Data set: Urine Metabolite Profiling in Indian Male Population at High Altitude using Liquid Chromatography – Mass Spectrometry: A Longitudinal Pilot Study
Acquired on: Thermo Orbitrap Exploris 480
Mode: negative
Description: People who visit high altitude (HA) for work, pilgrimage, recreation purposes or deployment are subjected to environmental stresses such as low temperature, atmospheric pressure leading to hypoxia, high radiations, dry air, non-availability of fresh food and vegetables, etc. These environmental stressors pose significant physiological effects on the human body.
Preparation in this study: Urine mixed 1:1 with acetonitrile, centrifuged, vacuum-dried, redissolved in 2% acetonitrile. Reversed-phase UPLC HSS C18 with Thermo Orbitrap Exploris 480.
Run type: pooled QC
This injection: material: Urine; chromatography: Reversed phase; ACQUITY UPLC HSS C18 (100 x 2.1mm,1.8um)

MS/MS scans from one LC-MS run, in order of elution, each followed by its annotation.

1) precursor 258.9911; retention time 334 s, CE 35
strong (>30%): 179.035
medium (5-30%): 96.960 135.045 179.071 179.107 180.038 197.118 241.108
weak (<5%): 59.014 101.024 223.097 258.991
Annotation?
Ion C9H7O7S-, likely [M-H]- of C9H8O7S; structure open. (p = 0.97)

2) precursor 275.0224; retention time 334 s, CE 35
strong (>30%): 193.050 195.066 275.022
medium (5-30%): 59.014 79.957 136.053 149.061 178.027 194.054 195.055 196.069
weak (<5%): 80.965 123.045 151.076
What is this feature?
[M-H]- of C10H12O7S. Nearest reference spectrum Dihydro-ferulic acid sulfate, COc1cc(CCC(=O)O)ccc1OS(=O)(=O)O; the fit is partial, so an isomer is as likely.

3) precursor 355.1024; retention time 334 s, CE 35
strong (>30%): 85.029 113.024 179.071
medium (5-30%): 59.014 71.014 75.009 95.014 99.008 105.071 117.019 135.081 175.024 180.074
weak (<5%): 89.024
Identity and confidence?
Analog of 4-Methylumbelliferyl glucuronide (Cc1cc(=O)oc2cc(OC3OC(C(=O)O)C(O)C(O)C3O)ccc12); mass difference +4.0313, +H4. Formula C16H20O9, [M-H]-. Probably four more hydrogens; the site is not known. The link is tentative.

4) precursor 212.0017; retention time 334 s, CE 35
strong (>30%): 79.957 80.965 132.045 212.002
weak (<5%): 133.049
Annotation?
The ion is C8H6NO4S-. (p = 1.00)

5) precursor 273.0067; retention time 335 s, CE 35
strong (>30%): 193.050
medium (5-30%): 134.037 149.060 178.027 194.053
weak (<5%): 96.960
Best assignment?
Ion C10H9O7S-, likely [M-H]- of C10H10O7S; structure open. (p = 1.00).
Structure candidates for C10H10O7S [M-H]-, most likely first: 48% ferulic acid 4-sulfate, COc1cc(C=CC(=O)O)ccc1OS(=O)(=O)O; 9% Isoferulic acid 3-sulfate, COc1ccc(C=CC(=O)O)cc1OS(=O)(=O)O; 43% none of these
